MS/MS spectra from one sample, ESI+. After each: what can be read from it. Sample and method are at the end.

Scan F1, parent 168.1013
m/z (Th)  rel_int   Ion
91.053    100       C7H7+ benzyl/tropylium
151.073   43
119.048   36        C8H7O+ loss of CH7NO
136.051   27
92.057    12
108.055   6
105.044   6
152.080   5
65.039    5         C5H5+
120.054   5
79.055    4         C6H7+ loss of C3H7NO2
123.008   4
80.062    4
107.047   4         C7H7O+ hydroxybenzyl
137.055   3
95.013    3
Annotation: Level 2: 3-methoxytyramine | C9H13NO2 | [M+H]+ | COc1cc(CCN)ccc1O. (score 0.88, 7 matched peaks). tR 0.5 min.

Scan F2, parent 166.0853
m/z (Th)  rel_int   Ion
120.080   100       C8H10N+ phenylalanine immonium
103.053   74        C8H7+ loss of CH5NO2
105.044   11
121.083   8
91.054    7         C7H7+ benzyl/tropylium
104.057   7
93.069    6         C7H9+ (piece *Cc1ccccc1)
95.049    5         C6H7O+ loss of C3H5NO
77.037    4
79.054    3         C6H7+ (piece *c1ccccc1)
107.047   2
Annotation: [M+H]+ of Phenylalanine (C9H11NO2); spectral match. NC(Cc1ccccc1)C(=O)O. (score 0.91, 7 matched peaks). tR 0.5 min.

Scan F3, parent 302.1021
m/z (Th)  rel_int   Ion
266.080   100       C16H12NO3+ loss of 2 H2O
284.091   77        C16H14NO4+ loss of H2O
238.086   53        C15H12NO2+ loss of CH2O2 + H2O
267.085   21
137.059   20        C8H9O2+
164.071   15        C9H10NO2+
138.055   13        C7H8NO2+
285.097   13
248.068   13        C16H10NO2+ loss of 3 H2O
220.074   13        C15H10NO+ loss of CH6O4
249.077   10
239.091   8
265.072   8
119.048   5         C8H7O+
131.049   4         C9H7O+
151.072   3
286.097   3
163.039   3
Annotation: C16H16NO5+; most likely C16H15NO5 as [M+H]+. No structure assigned. tR 0.5 min.

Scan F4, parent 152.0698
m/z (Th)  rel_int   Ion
107.048   100       C7H7O+ loss of CH3NO
134.059   49        C8H8NO+ loss of H2O
105.044   46
106.064   34        C7H8N+ loss of CH2O2
123.043   34        C7H7O2+ loss of CH3N
79.054    24        C6H7+ loss of C2H3NO2
95.049    21        C6H7O+ loss of C2H3NO
77.039    15        C6H5+ loss of C2H5NO2
135.043   14        C8H7O2+ loss of NH3
89.038    12        C7H5+ loss of CH5NO2
109.027   11        C6H5O2+ loss of C2H5N
81.034    9         C5H5O+ loss of C3H5NO
108.051   7
135.063   6
152.068   6         C8H10NO2+ (precursor)
110.035   4
117.033   4         C8H5O+ loss of H2O + NH3
133.052   3
Annotation: The ion is C8H10NO2+. tR 0.5 min.

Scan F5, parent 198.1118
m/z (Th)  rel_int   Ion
107.048   100       C7H7O+ loss of C3H9NO2
152.070   63        C8H10NO2+ loss of C2H6O
135.043   51        C8H7O2+ loss of C2H9NO
134.059   47        C8H8NO+ loss of C2H8O2
106.064   29        C7H8N+ loss of C3H8O3
109.027   13        C6H5O2+ loss of C4H11NO
79.054    8         C6H7+
123.043   8         C7H7O2+ loss of C3H9NO
105.044   7
108.052   7
153.073   5
136.047   4
95.048    4
81.033    3
89.038    2
Annotation: C10H16NO3+; most likely C10H15NO3 as [M+H]+. No structure assigned. tR 0.6 min.
Chance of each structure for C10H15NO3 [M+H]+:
- 4-(2-amino-1-ethoxyethyl)benzene-1,2-diol, CCOC(CN)c1ccc(O)c(O)c1 0.33
- not listed 0.67

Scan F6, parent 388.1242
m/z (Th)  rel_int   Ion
138.054   100       C7H8NO2+
181.047   72        C9H9O4+
212.091   40        C10H14NO4+
194.081   25        C10H12NO3+
110.059   19        C6H8NO+
141.015   11
120.043   9         C7H6NO+
139.059   8
113.024   6
182.051   5
212.053   4         C9H10NO5+
197.137   4
153.052   4
Annotation: C16H22NO10+; most likely C16H21NO10 as [M+H]+. No structure assigned. tR 0.8 min.

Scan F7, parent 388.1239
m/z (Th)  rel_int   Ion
138.054   100       C7H8NO2+
181.049   61        C9H9O4+
212.090   37        C10H14NO4+
194.080   22        C10H12NO3+
110.060   13        C6H8NO+
139.058   11
120.044   8         C7H6NO+
153.052   4         C8H9O3+
171.065   4
113.021   3
199.059   3
195.084   3
92.050    3
Annotation: C16H22NO10+; most likely C16H21NO10 as [M+H]+. No structure assigned. tR 0.8 min.

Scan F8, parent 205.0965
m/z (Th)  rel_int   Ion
146.059   100       C9H8NO+ loss of C2H5NO
118.064   89        C8H8N+ (piece *c1c[nH]c2ccccc12)
144.078   42        C10H10N+ loss of CH3NO2
143.070   39
132.079   28        C9H10N+ (piece *Cc1c[nH]c2ccccc12)
142.064   25        C10H8N+ loss of CH5NO2
115.054   21        C9H7+ loss of C2H6N2O2
170.058   21        C11H8NO+ loss of H2O + NH3
188.071   21        C11H10NO2+ loss of NH3
159.091   18        C10H11N2+ tryptophan immonium
130.065   17        C9H8N+ indolylmethyl (quinolinium)
117.058   13
147.062   11
119.069   6
145.084   5
155.061   4
131.065   3
160.078   3
Annotation: Level 2: Tryptophan | C11H12N2O2 | [M+H]+ | NC(Cc1c[nH]c2ccccc12)C(=O)O. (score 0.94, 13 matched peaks). tR 0.9 min.

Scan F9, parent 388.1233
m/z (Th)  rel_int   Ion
138.053   100       C7H8NO2+
212.091   64        C10H14NO4+
194.080   23        C10H12NO3+
110.058   14        C6H8NO+
139.058   9
213.094   7
141.017   6         C6H5O4+
120.044   6         C7H6NO+
113.022   4         C5H5O3+
92.048    4
388.124   2         C16H22NO10+ (precursor)
Annotation: C16H22NO10+; most likely C16H21NO10 as [M+H]+. No structure assigned. tR 1.1 min.

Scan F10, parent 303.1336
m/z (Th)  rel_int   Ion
286.106   100       C16H16NO4+ loss of NH3
137.058   25        C8H9O2+
287.111   17
201.090   9         C13H13O2+
229.085   9         C14H13O3+ loss of C2H6N2O
80.050    6         C5H6N+
91.053    5         C7H7+
135.043   4
150.055   4
136.051   3
122.059   3
123.054   2
147.083   2
173.098   2
Annotation: Tentative composition C16H19N2O4+. tR 2.0 min.

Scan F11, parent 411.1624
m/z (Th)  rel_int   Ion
411.162   100       C18H28NaO9+ (precursor)
203.052   32        C6H12NaO6+
231.099   8         C12H16NaO3+
249.111   4         C14H17O4+
232.102   1
283.086   1
177.052   1
250.114   1
204.065   1
Annotation: C18H28NaO9+; most likely C18H28O9 as [M+Na]+. No structure assigned. tR 2.8 min.
Chance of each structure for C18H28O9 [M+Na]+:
- beta-Glucopyranosyl-11-hydroxyjasmonic acid, CC(C=CCC1C(=O)CCC1CC(=O)O)OC1OC(CO)C(O)C(O)C1O 0.10
- CC=CC(CC1C(=O)CCC1CC(=O)O)OC1OC(CO)C(O)C(O)C1O 0.08
- not listed 0.82

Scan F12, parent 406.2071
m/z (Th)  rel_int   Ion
209.116   100       C12H17O3+
131.085   52        C10H11+
191.106   37        C12H15O2+
149.095   34        C10H13O+
145.100   18        C11H13+
163.112   15
210.121   11
192.108   9
121.061   9
283.084   8
121.096   7
132.088   6
107.084   6         C8H11+
147.077   5
149.062   5
203.055   5         C8H11O6+
325.093   5
145.077   5
Annotation: C18H32NO9+; most likely C18H28O9 as [M+NH4]+. No structure assigned. Class: Fatty Acyls. tR 2.8 min.
Chance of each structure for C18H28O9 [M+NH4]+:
- CC=CC(CC1C(=O)CCC1CC(=O)O)OC1OC(CO)C(O)C(O)C1O 0.14
- beta-Glucopyranosyl-11-hydroxyjasmonic acid, CC(C=CCC1C(=O)CCC1CC(=O)O)OC1OC(CO)C(O)C(O)C1O 0.14
- O=C(O)CC1CCC(=O)C1CCC=CCOC1OC(CO)C(O)C(O)C1O 0.09
- O=C(O)CC1CCC(=O)C1CC=CCCOC1C(CO)OC(O)C(O)C1O 0.05
- not listed 0.58

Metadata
Source given for the study: food metagenome
Instrument: maXis
Preparation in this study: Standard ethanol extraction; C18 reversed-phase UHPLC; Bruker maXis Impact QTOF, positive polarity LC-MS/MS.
Run details: method: C18 RP-UHPLC, positive mode, maXis Impact; material: red chard, stem; extract: ethanol
Title: GFOP - Food - Plate20 fruit/veg
